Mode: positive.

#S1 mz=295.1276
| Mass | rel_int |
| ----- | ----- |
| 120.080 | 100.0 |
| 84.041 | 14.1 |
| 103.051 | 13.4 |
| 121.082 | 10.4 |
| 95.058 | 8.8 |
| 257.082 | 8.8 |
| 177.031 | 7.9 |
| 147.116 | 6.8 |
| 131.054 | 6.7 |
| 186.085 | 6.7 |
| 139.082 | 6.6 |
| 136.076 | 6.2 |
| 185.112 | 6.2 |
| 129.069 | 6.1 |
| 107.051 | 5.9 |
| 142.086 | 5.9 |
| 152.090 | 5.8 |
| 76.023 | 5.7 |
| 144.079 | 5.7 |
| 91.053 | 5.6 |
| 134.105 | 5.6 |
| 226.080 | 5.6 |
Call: Ion C14H19N2O5+, likely [M+H]+ of C14H18N2O5; structure open. Estimated probability 0.94. Elutes at 163 s.
Peak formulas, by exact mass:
  91.053 C7H7+
  120.080 C8H10N+
  129.069 C10H9+
  136.076 C8H10NO+
  142.086 C7H12NO2+
  147.116 C11H15+

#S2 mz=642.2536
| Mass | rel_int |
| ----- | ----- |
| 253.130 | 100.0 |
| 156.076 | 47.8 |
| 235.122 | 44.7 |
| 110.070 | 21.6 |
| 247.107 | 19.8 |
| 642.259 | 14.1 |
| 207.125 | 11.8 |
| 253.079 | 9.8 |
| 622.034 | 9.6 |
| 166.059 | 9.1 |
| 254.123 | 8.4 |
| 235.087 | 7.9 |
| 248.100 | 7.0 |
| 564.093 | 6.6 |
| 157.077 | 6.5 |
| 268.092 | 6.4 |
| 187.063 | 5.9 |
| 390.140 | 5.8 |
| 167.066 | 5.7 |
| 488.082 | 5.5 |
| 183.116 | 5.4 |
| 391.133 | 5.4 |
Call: Ion C29H36N7O10+, likely [M+H]+ of C29H35N7O10; structure open. Likely class: Polypeptides. Estimated probability 0.93. Elutes at 165 s.
Chance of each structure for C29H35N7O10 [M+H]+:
  0.22 O=C(O)CC(NC(=O)C(Cc1ccc(O)cc1)NC(=O)C1CCC(=O)N1)C(=O)N1CCCC1C(=O)NC(Cc1cnc[nH]1)C(=O)O (in silico)
  0.78 none of these
Peak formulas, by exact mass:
  110.070 C5H8N3+
  156.076 C6H10N3O2+
  167.066 C4H11N2O5+
  183.116 C14H15+
  207.125 C10H15N4O+
  235.087 C15H11N2O+
  235.122 C16H15N2+
  247.107 C13H15N2O3+
  248.100 C7H14N5O5+
  253.079 C6H13N4O7+
  488.082 C18H14N7O10+
  642.259 C29H36N7O10+ (precursor)

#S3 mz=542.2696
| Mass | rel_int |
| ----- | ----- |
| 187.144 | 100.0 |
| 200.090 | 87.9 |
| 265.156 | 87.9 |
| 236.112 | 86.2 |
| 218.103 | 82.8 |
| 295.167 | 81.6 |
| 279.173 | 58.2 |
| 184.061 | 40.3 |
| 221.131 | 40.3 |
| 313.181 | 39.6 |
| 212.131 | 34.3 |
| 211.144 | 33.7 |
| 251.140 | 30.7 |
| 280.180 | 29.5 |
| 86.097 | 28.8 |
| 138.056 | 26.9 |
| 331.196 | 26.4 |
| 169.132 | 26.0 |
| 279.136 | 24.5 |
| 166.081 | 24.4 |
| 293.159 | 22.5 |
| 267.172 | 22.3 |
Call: Ion C25H40N3O10+, likely [M+H]+ of C25H39N3O10; structure open. Estimated probability 0.90. Elutes at 207 s.
Chance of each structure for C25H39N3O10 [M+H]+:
  0.18 CC(C)CC(NC(=O)C(NCC(=O)C(O)C(O)C(O)CO)C(C)O)C(=O)NC(Cc1ccccc1)C(=O)O (in silico)
  0.03 CCC(C)C(NC(=O)C(NCC(=O)C(O)C(O)C(O)CO)C(C)O)C(=O)NC(Cc1ccccc1)C(=O)O (in silico)
  0.79 none of these
Peak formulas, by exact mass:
  86.097 C5H12N+
  166.081 C4H12N3O4+
  169.132 C9H17N2O+
  187.144 C9H19N2O2+
  200.090 C9H14NO4+
  211.144 C11H19N2O2+
  212.131 C14H16N2+•
  218.103 C9H16NO5+
  221.131 C17H17+
  236.112 C9H18NO6+
  251.140 C13H19N2O3+
  265.156 C14H21N2O3+
  267.172 C14H23N2O3+
  279.173 C20H23O+
  280.180 C18H22N3+
  293.159 C13H25O7+
  313.181 C20H25O3+

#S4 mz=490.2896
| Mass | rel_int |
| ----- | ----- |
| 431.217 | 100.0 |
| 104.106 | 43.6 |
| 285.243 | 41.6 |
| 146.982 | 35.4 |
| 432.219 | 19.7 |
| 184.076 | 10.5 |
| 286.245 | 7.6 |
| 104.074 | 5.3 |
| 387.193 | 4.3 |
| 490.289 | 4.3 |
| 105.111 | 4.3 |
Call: Composition C22H46NNaO7P+; not identified further. Likely class: Glycerophospholipids. Estimated probability 1.00. Elutes at 364 s.
Peak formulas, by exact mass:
  104.106 C5H14NO+
  146.982 C2H5NaO4P+
  285.243 C17H33O3+
  431.217 C19H37NaO7P+ (C3H9N lost)
  490.289 C22H46NNaO7P+ (precursor)

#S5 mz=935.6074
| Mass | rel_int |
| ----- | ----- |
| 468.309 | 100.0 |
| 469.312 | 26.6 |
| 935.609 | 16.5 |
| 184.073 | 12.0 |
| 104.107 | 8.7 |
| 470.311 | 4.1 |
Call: Composition C44H93N2O14P2+; not identified further. Likely class: Glycerophospholipids. Estimated probability 0.98. Elutes at 365 s.
Peak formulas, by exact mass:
  104.107 C5H14NO+
  935.609 C44H93N2O14P2+ (precursor)

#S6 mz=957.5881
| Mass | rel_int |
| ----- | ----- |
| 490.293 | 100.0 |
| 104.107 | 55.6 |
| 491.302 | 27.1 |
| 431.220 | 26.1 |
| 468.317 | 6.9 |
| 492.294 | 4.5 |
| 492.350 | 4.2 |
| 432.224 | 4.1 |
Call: Composition C44H92N2NaO14P2+; not identified further. Likely class: Glycerophospholipids. Estimated probability 0.95. Elutes at 365 s.
Peak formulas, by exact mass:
  104.107 C5H14NO+

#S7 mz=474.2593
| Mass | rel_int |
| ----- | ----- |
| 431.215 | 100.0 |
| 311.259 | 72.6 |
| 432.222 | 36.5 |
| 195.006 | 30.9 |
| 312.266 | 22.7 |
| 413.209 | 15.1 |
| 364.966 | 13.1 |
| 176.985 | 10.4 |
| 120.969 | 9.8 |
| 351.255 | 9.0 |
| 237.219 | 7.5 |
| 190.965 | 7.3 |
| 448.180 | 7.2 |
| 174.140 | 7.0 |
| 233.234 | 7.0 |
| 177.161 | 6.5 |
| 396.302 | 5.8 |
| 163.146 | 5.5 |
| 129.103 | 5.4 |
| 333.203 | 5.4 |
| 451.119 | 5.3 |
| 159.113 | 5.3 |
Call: Ion C21H42NNaO7P+, likely [M+Na]+ of C21H42NO7P; structure open. Likely class: Glycerophospholipids. Estimated probability 0.94. Elutes at 369 s.
Peak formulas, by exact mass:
  120.969 C2H2O4P+
  237.219 C14H30NaO+
  311.259 C19H35O3+
  431.215 C19H37NaO7P+ (C2H5N lost)

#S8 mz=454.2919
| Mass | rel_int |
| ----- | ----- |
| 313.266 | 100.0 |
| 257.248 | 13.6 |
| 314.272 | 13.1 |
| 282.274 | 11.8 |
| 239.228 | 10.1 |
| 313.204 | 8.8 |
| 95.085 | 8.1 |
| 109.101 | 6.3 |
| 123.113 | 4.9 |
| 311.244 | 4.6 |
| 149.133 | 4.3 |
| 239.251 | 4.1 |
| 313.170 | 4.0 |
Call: Composition C21H45NO7P+; not identified further. Likely class: Glycerophospholipids. Estimated probability 0.93. Elutes at 388 s.
Peak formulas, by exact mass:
  95.085 C7H11+
  109.101 C8H13+
  149.133 C11H17+
  257.248 C16H33O2+

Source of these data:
Sample origin: Mus musculus
MS platform: maXis
Sample metadata: treatment: vehicle gavage; material: colon; method: C18 reverse phase, ESI positive, maXis Impact HD; background: antibiotic treated (ampicillin, vancomycin, neomycin, metronidazole); health: healthy; extract: methanol-water (7:3)
Project: Antibiotic Mice All Tissue
Accession: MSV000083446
